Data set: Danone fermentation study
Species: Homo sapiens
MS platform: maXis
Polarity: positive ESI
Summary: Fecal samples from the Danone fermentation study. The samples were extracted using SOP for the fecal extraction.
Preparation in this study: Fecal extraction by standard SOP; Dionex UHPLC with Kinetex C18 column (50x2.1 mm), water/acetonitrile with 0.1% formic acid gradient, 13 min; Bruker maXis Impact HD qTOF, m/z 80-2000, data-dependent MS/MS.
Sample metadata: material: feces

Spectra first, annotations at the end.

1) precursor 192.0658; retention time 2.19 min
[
128.049 (62) [C9H6N+ (CH2O2 + H2O lost)]
146.060 (999) [C9H8NO+ (CH2O2 lost)]
147.063 (55)
174.055 (319) [C10H8NO2+ (H2O lost)]
175.058 (33)
192.066 (270) [C10H10NO3+ (precursor)]
]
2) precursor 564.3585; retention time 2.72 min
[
87.045 (56) [C4H7O2+]
89.060 (233) [C4H9O2+]
131.071 (55) [C6H11O3+]
132.868 (24)
133.086 (386) [C6H13O3+]
152.130 (27)
153.057 (23)
175.098 (31)
177.115 (141) [C11H15NO+•]
181.054 (67)
182.109 (24)
213.048 (19)
221.131 (19)
247.096 (38)
249.109 (24)
265.169 (27)
267.114 (22)
301.984 (26)
307.153 (20)
309.184 (22)
312.109 (22)
325.167 (27)
328.154 (19)
337.106 (137)
338.095 (24)
353.217 (27)
365.138 (63)
371.209 (19)
547.331 (637) [C24H51O13+ (NH3 lost)]
548.338 (99)
549.295 (23)
549.343 (40)
564.359 (999) [C24H54NO13+ (precursor)]
]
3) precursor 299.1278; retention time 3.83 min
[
107.049 (723) [C7H7O+ (piece *Cc1cccc(O)c1)]
115.054 (36)
131.050 (34)
133.065 (999) [C9H9O+]
134.069 (113)
144.058 (33)
145.063 (133)
149.061 (98)
159.081 (80) [C11H11O+]
235.110 (61)
245.099 (80)
253.123 (104) [C17H17O2+ (CH2O2 lost)]
263.107 (356) [C18H15O2+ (2 H2O lost)]
264.112 (58)
281.117 (534) [C18H17O3+ (H2O lost)]
282.119 (116)
299.127 (359) [C18H19O4+ (precursor)]
]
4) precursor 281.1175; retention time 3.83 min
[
84.959 (67)
88.057 (52)
107.050 (151)
119.088 (78)
121.064 (78) [C8H9O+]
125.098 (61)
127.115 (78)
133.065 (999) [C9H9O+]
134.065 (113)
145.066 (75)
150.133 (64)
151.112 (55)
163.027 (78)
166.084 (75)
169.015 (73)
197.012 (67)
200.106 (58)
203.088 (78)
214.965 (73)
215.978 (110)
220.067 (70)
235.109 (70)
236.162 (55)
243.041 (73)
245.096 (110) [C18H13O+ (2 H2O lost)]
246.127 (55)
251.077 (70)
257.051 (70)
258.944 (84)
261.172 (113)
262.860 (61)
263.104 (107)
263.206 (70)
271.141 (73)
277.009 (75)
281.117 (668) [C18H17O3+ (precursor)]
]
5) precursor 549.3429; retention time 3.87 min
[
122.097 (14)
126.091 (17) [C7H12NO+]
166.086 (16)
180.102 (19) [C10H14NO2+]
212.129 (17)
213.138 (19) [C14H17N2+]
227.153 (29)
228.161 (24) [C12H22NO3+]
239.153 (13)
241.170 (39) [C16H21N2+]
271.143 (24)
272.150 (18)
286.169 (12)
299.171 (27) [C13H23N4O4+]
300.181 (87)
301.119 (20) [C16H17N2O4+]
301.190 (401) [C18H25N2O2+]
302.195 (69)
303.170 (15)
337.105 (41) [C18H15N3O4+•]
424.260 (325) [C25H34N3O3+]
425.263 (107)
426.276 (230) [C25H36N3O3+]
427.277 (67)
547.309 (18)
547.380 (21)
549.342 (999) [C32H45N4O4+ (precursor)]
]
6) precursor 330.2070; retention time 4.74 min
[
81.072 (42)
105.033 (61) [C7H5O+]
117.068 (50)
123.043 (44)
125.098 (30)
144.993 (33)
149.060 (999) [C9H9O2+]
151.055 (49) [C12H7+]
153.092 (49) [C9H13O2+]
161.056 (35)
174.133 (30)
197.009 (51)
203.066 (41)
223.141 (32)
225.043 (33)
237.050 (35)
245.046 (30)
277.221 (33)
293.195 (42)
293.223 (68)
294.210 (44)
303.062 (37)
311.206 (61)
328.282 (57)
328.319 (280)
330.208 (435) [C20H28NO3+ (precursor)]
]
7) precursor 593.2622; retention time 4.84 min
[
308.126 (999) [C17H19NNaO3+]
309.129 (185)
326.137 (176) [C17H21NNaO4+]
]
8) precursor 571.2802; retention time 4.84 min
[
135.045 (41) [C8H7O2+]
201.054 (343) [C12H9O3+]
202.059 (40)
286.144 (999) [C17H20NO3+]
287.147 (217)
]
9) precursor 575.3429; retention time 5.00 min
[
83.083 (74)
125.096 (441) [C8H13O+]
126.100 (301)
133.062 (103)
153.089 (117)
171.102 (400) [C9H15O3+]
185.082 (76) [C9H13O4+]
185.111 (109)
189.112 (583) [C9H17O4+]
201.132 (97)
221.118 (70) [C13H17O3+]
227.129 (968) [C12H19O4+]
228.132 (128)
245.142 (360)
261.110 (136)
295.189 (144)
313.201 (115) [C17H29O5+]
337.108 (200)
365.138 (303)
369.227 (774) [C20H33O6+]
370.232 (119)
371.227 (122) [C16H35O9+]
387.194 (97)
387.237 (999) [C20H35O7+]
388.241 (363)
397.225 (290)
415.234 (523) [C21H35O8+]
416.238 (161)
445.225 (179)
538.353 (84)
539.317 (593)
540.309 (87)
557.333 (962) [C29H49O10+ (H2O lost)]
558.332 (313)
572.378 (80)
575.347 (142) [C29H51O11+ (precursor)]
]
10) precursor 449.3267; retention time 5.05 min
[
85.106 (77)
124.996 (84)
143.108 (116)
145.101 (102) [C11H13+]
147.113 (70)
159.118 (214) [C12H15+]
161.120 (72)
196.182 (81)
197.137 (93)
213.166 (309)
221.130 (102)
231.105 (72)
235.063 (100)
239.169 (70)
241.168 (98)
241.198 (93)
247.152 (74)
279.217 (91) [C14H31O5+]
297.220 (77)
301.215 (70)
309.261 (98)
353.223 (74)
353.252 (109)
355.261 (72)
374.278 (72)
376.196 (84)
395.295 (999) [C27H39O2+ (3 H2O lost)]
396.300 (202)
401.208 (102)
413.307 (680) [C27H41O3+ (2 H2O lost)]
414.306 (283)
431.067 (93)
431.316 (156) [C27H43O4+ (H2O lost)]
432.329 (102)
432.998 (70)
447.203 (114)
]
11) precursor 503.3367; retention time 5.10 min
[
126.079 (84)
131.086 (217) [C10H11+]
133.101 (133) [C10H13+]
135.081 (91) [C9H11O+]
145.101 (108) [C11H13+]
163.080 (76)
163.114 (76)
163.150 (155)
164.111 (84)
175.145 (241)
177.162 (121)
189.163 (258) [C14H21+]
191.144 (108)
199.148 (170) [C15H19+]
203.180 (999) [C15H23+]
204.183 (224)
229.193 (74)
235.138 (76)
249.189 (96)
253.149 (86)
332.180 (89)
377.313 (113)
393.311 (172)
395.315 (128) [C24H43O4+]
411.329 (244)
423.327 (86) [C29H43O2+ (CH4O4 lost)]
439.326 (674)
440.324 (167)
440.676 (79)
441.340 (130)
457.330 (876) [C29H45O4+ (CH2O2 lost)]
458.332 (194)
482.796 (93)
501.271 (108)
501.318 (125)
503.330 (285)
]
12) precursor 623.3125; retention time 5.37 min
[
112.076 (105) [C6H10NO+]
141.070 (36)
142.936 (34)
164.108 (45) [C10H14NO+]
169.066 (201)
170.066 (61) [C4H12NO6+]
197.058 (49)
227.069 (361)
228.076 (56)
312.110 (43)
312.159 (999) [C19H22NO3+]
313.164 (308)
337.105 (49)
338.102 (36)
621.379 (51)
]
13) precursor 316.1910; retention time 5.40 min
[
86.096 (90) [C5H12N+]
105.033 (82) [C7H5O+]
112.076 (45) [C6H10NO+]
135.044 (416) [C8H7O2+]
149.060 (999) [C9H9O2+]
150.063 (90)
168.138 (32)
187.077 (41)
213.092 (52) [C14H13O2+]
316.191 (491) [C19H26NO3+ (precursor)]
]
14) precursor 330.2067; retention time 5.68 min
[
83.086 (26) [C6H11+]
84.080 (34) [C5H10N+]
95.085 (42) [C7H11+]
98.061 (47) [C5H8NO+]
105.032 (55)
107.084 (25)
125.099 (24)
128.069 (19)
135.045 (492) [C8H7O2+]
136.047 (39)
149.032 (39)
149.060 (465) [C9H9O2+]
154.126 (39)
161.056 (24)
161.131 (24)
163.115 (24)
166.156 (21)
181.095 (31)
199.092 (27)
199.118 (31)
201.089 (20)
201.160 (24)
208.175 (31)
211.114 (18)
229.124 (28)
259.117 (22)
270.039 (26)
272.834 (18)
300.858 (19)
310.285 (22)
311.176 (24)
313.321 (22)
315.123 (30)
328.249 (25)
328.323 (44)
330.207 (999) [C20H28NO3+ (precursor)]
]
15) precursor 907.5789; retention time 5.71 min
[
131.037 (33)
135.080 (46) [C9H11O+]
173.020 (50)
195.105 (34)
216.064 (31)
271.132 (32)
282.283 (107)
303.184 (36)
312.984 (31)
313.276 (358)
314.283 (63)
316.282 (32)
326.119 (31)
335.075 (36)
433.234 (44)
436.279 (129)
443.331 (40)
454.219 (66)
454.294 (999)
455.297 (142)
456.295 (55)
493.253 (32)
516.257 (37)
521.304 (34)
542.318 (53)
593.268 (53)
637.379 (34)
647.729 (31)
709.257 (33)
713.444 (34)
729.273 (34)
832.453 (33)
907.577 (128) [C42H89N2O14P2+ (precursor)]
]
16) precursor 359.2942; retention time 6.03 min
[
105.033 (143) [C7H5O+]
163.076 (999) [C10H11O2+]
164.079 (76)
359.294 (190) [C24H39O2+ (precursor)]
]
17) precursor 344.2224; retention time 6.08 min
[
84.081 (20) [C5H10N+]
86.096 (83) [C5H12N+]
98.097 (12) [C6H12N+]
105.034 (18)
112.076 (37) [C6H10NO+]
135.044 (283) [C8H7O2+]
136.047 (23)
163.076 (112) [C10H11O2+]
164.079 (11)
222.185 (42) [C14H24NO+]
344.223 (999) [C21H30NO3+ (precursor)]
]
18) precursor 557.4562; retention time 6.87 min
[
81.068 (170)
88.042 (93)
95.084 (161)
107.082 (50)
109.101 (222) [C8H13+]
119.086 (86) [C9H11+]
123.117 (140) [C9H15+]
135.118 (72) [C10H15+]
137.131 (67)
141.135 (54)
145.099 (107)
147.115 (125)
150.126 (58)
177.116 (51)
177.162 (63)
181.126 (55)
187.153 (102)
191.142 (55)
195.141 (59)
243.211 (67) [C18H27+]
261.223 (82)
272.264 (52)
273.126 (55)
279.151 (64)
279.232 (999) [C18H31O2+]
280.241 (252)
305.250 (88)
333.307 (47)
337.108 (50)
401.334 (75)
521.440 (51)
539.446 (120) [C36H59O3+ (H2O lost)]
554.433 (110)
555.401 (54)
555.445 (103)
557.460 (391) [C36H61O4+ (precursor)]
]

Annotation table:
1 (192.0658): Composition C10H10NO3+; not identified further. Estimated probability 1.00.
2 (564.3585): Composition C24H54NO13+; not identified further. Class: Organooxygen compounds.
3 (299.1278): Enterolactone, C18H18O4, [M+H]+, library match (level 2). SMILES O=C1OCC(Cc2cccc(O)c2)C1Cc1cccc(O)c1 Isomers are not excluded.
4 (281.1175): Composition C18H17O3+; not identified further. Estimated probability 1.00.
Structure candidates for C18H18O4 [M+H-H2O]+, most likely first: Enterolactone, O=C1OCC(Cc2cccc(O)c2)C1Cc1cccc(O)c1 0.10; 3,4-bis[(4-hydroxyphenyl)methyl]oxolan-2-one, O=C1OCC(Cc2ccc(O)cc2)C1Cc1ccc(O)cc1 0.04; other 0.86
5 (549.3429): Likely formula C32H44N4O4 ([M+H]+, ion C32H45N4O4+). Estimated probability 0.93.
6 (330.2070): Composition C20H28NO3+; not identified further.
7 (593.2622): Composition C34H38N2NaO6+; not identified further. Estimated probability 0.96.
8 (571.2802): Composition C34H39N2O6+; not identified further. Estimated probability 1.00.
9 (575.3429): Likely formula C29H50O11 ([M+H]+, ion C29H51O11+). Class: Glycerolipids.
10 (449.3267): Composition C27H45O5+; not identified further.
Structure candidates, most likely first: CC(C)CC1(O)CC(C)C2C1C(=O)C1C3C(O)C(O)C4CC(O)CCC4(C)C3CCC12C as [M+H]+ 0.14; CC(CC(O)CC(C)C1CCC2C3C(O)CC4CC(O)CCC4(C)C3CC(O)C12C)C(=O)O as [M+H-H2O]+ 0.04; other 0.82
11 (503.3367): Composition C30H47O6+; not identified further.
Structure candidates for C30H46O6 [M+H]+, most likely first: Medicagenic acid, CC1(C)CCC2(C(=O)O)CCC3(C)C(=CCC4C5(C)CC(O)C(O)C(C)(C(=O)O)C5CCC43C)C2C1 0.26; CC1CCC2(C(=O)O)CCC3(C(=O)O)C(=CCC4C5(C)CC(O)C(O)C(C)(C)C5CCC43C)C2C1C 0.10; CC1(C)CCC2(C(=O)O)CCC3(C)C(=CCC4C(C)(CC(=O)O)C(C(C)(C)C(=O)O)CCC43C)C2C1 0.05; other 0.59
12 (623.3125): Composition C38H43N2O6+; not identified further.
13 (316.1910): Composition C19H26NO3+; not identified further. Estimated probability 1.00.
14 (330.2067): Composition C20H28NO3+; not identified further. Estimated probability 0.96.
15 (907.5789): Composition C42H89N2O14P2+; not identified further. Class: Glycerophospholipids. Estimated probability 1.00.
16 (359.2942): Composition C24H39O2+; not identified further. Estimated probability 0.98.
17 (344.2224): Tentative: Piperolein B (C21H29NO3, [M+H]+), O=C(CCCCCCC=Cc1ccc2c(c1)OCO2)N1CCCCC1, or a close isomer.
18 (557.4562): Composition C36H61O4+; not identified further. Estimated probability 0.98.
